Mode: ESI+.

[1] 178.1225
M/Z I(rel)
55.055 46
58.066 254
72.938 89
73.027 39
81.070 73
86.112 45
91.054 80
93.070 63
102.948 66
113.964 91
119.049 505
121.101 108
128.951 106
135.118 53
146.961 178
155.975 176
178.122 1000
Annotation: Ion formula C11H16NO+; adduct and structure open. Confidence 1.00. RT 465 s.
Chance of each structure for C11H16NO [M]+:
  (2-formylphenyl)methyl-trimethylazanium, C[N+](C)(C)Cc1ccccc1C=O (28%)
  trimethyl(phenacyl)azanium, C[N+](C)(C)CC(=O)c1ccccc1 (17%)
  (3-formylphenyl)methyl-trimethylazanium, C[N+](C)(C)Cc1cccc(C=O)c1 (11%)
  (4-formylphenyl)methyl-trimethylazanium, C[N+](C)(C)Cc1ccc(C=O)cc1 (7%)
  none of these (37%)
Assigned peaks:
  55.055: C4H7+
  58.066: C3H8N+
  81.070: C6H9+ (loss of C5H7NO)
  91.054: C7H7+ (loss of C4H9NO)
  93.070: C7H9+ (loss of C4H7NO)
  119.049: C8H7O+ (loss of C3H9N)
  121.101: C9H13+ (loss of C2H3NO)
  135.118: C10H15+ (loss of HNCO)
  178.122: precursor

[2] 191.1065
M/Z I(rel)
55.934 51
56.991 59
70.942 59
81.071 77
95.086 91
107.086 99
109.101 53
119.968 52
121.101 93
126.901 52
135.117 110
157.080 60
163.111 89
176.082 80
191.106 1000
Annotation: Ion formula C12H15O2+; adduct and structure open. Confidence 0.95. RT 495 s.
Chance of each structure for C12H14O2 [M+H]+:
  C=c1oc(C)cc1=CC(C)=CCC=O (10%)
  Benzyl trans-2-methyl-2-butenoate, CC=C(C)C(=O)OCc1ccccc1 (10%)
  3,5a,6,6a,9a,9b-hexahydro-1H-pentaleno[1,2-c]oxepin-9-one, O=C1C=CC2CC3C=CCOCC3C12 (6%)
  none of these (74%)
Assigned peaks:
  81.071: C6H9+
  95.086: C7H11+ (loss of C5H4O2)
  107.086: C8H11+ (loss of C4H4O2)
  109.101: C8H13+ (loss of C4H2O2)
  121.101: C9H13+ (loss of C3H2O2)
  135.117: C10H15+ (loss of C2O2)
  163.111: C11H15O+ (loss of CO)
  191.106: precursor

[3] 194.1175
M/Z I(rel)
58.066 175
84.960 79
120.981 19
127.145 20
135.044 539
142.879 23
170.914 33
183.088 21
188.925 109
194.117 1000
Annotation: Ion formula C11H16NO2+; adduct and structure open. Confidence 1.00. RT 736 s.
Chance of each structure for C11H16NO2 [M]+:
  (4-carboxyphenyl)methyl-trimethylazanium, C[N+](C)(C)Cc1ccc(C(=O)O)cc1 (40%)
  (3-carboxyphenyl)methyl-trimethylazanium, C[N+](C)(C)Cc1cccc(C(=O)O)c1 (5%)
  none of these (55%)
Assigned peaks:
  58.066: C3H8N+
  135.044: C8H7O2+ (loss of C3H9N)
  194.117: precursor

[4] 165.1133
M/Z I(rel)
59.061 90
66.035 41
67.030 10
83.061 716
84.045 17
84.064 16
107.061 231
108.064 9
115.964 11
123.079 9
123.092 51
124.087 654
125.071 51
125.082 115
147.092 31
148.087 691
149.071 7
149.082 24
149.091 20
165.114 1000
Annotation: Ion formula C8H13N4+; adduct and structure open. Confidence 1.00. RT 708 s.
Assigned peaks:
  59.061: C2H7N2+
  66.035: C4H4N+ (loss of C4H9N3)
  83.061: C4H7N2+ (loss of C4H6N2)
  107.061: C6H7N2+ (loss of C2H6N2)
  123.092: C7H11N2+ (loss of CH2N2)
  124.087: C6H10N3+ (loss of C2H3N)
  125.082: C5H9N4+ (loss of C3H4)
  148.087: C8H10N3+ (loss of NH3)
  165.114: precursor

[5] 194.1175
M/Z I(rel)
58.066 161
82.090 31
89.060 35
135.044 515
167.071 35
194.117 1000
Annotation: Likely formula C11H15NO2 ([M+H]+, ion C11H16NO2+). Confidence 0.91. RT 543 s.
Chance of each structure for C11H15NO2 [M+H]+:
  1,3-Benzodioxolylbutanamine, CCC(N)Cc1ccc2c(c1)OCO2 (11%)
  CNC(C)Cc1cccc(C(=O)O)c1 (in silico) (6%)
  3-[[ethyl(methyl)amino]methyl]benzoic acid, CCN(C)Cc1cccc(C(=O)O)c1 (4%)
  none of these (79%)
Assigned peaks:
  58.066: C3H8N+
  135.044: C8H7O2+ (loss of C3H9N)
  194.117: precursor

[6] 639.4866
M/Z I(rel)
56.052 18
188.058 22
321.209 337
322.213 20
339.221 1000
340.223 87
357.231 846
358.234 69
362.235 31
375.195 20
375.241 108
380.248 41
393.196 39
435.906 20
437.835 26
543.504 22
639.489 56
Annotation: Unassigned. RT 417 s.

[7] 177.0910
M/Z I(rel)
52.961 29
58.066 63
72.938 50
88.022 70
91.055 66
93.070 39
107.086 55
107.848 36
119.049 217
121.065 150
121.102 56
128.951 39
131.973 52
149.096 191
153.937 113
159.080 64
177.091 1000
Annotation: Ion formula C11H13O2+; adduct and structure open. Confidence 0.99. RT 473 s.
Chance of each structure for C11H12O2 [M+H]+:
  Allyl phenylacetate, C=CCOC(=O)Cc1ccccc1 (21%)
  3-(4-methoxyphenyl)-2-methylprop-2-enal, COc1ccc(C=C(C)C=O)cc1 (8%)
  none of these (71%)
Assigned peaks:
  91.055: C7H7+ (loss of C4H6O2)
  93.070: C7H9+ (loss of C4H4O2)
  107.086: C8H11+ (loss of C3H2O2)
  119.049: C8H7O+ (loss of C3H6O)
  121.065: C8H9O+ (loss of C3H4O)
  121.102: C9H13+ (loss of C2O2)
  149.096: C10H13O+ (loss of CO)
  159.080: C11H11O+ (loss of H2O)
  177.091: precursor

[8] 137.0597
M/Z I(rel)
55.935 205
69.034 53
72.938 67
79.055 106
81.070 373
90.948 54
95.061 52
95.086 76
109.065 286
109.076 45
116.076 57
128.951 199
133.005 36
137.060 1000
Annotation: Ion formula C8H9O2+; adduct and structure open. Confidence 1.00. RT 489 s.
Assigned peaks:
  69.034: C4H5O+ (loss of C4H4O)
  79.055: C6H7+ (loss of C2H2O2)
  81.070: C6H9+ (loss of C2O2)
  109.065: C7H9O+ (loss of CO)
  137.060: precursor

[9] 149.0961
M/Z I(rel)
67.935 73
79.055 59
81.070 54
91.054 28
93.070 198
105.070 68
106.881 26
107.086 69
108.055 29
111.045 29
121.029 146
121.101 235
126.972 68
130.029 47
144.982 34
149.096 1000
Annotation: Ion formula C10H13O+; adduct and structure open. Confidence 1.00. RT 423 s.
Assigned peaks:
  79.055: C6H7+ (loss of C4H6O)
  81.070: C6H9+ (loss of C4H4O)
  91.054: C7H7+ (loss of C3H6O)
  93.070: C7H9+ (loss of C3H4O)
  105.070: C8H9+ (loss of C2H4O)
  107.086: C8H11+ (loss of C2H2O)
  121.101: C9H13+ (loss of CO)
  149.096: precursor

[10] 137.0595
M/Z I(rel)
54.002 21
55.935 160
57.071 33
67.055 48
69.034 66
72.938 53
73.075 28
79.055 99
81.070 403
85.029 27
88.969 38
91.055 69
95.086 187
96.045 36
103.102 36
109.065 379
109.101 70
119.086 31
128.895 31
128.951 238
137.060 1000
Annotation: Ion formula C8H9O2+; adduct and structure open. Confidence 1.00. RT 425 s.
Chance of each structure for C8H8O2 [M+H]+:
  2,5-Dimethyl-1,4-benzoquinone, CC1=CC(=O)C(C)=CC1=O (7%)
  Phenylacetic acid, O=C(O)Cc1ccccc1 (5%)
  none of these (88%)
Assigned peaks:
  67.055: C5H7+ (loss of C3H2O2)
  69.034: C4H5O+ (loss of C4H4O)
  79.055: C6H7+ (loss of C2H2O2)
  81.070: C6H9+ (loss of C2O2)
  85.029: C4H5O2+ (loss of C4H4)
  91.055: C7H7+ (loss of CH2O2)
  109.065: C7H9O+ (loss of CO)
  137.060: precursor

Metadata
Source: Rattus norvegicus
Instrument: Q Exactive
Study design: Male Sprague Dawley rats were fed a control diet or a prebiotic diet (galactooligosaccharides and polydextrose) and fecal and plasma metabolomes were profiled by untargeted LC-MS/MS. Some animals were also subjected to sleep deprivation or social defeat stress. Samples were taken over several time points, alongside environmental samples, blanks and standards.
Sample metadata: latitude and longitude as deposited: 42.06 N, 87.67 W; time: time point 2; material: feces; strain: Sprague Dawley; method: C18 reverse phase, positive mode, Q Exactive; treatment: control diet; extract: methanol-water methanol-water (1:1)
Study: ONR Primary - Stool and Plasma
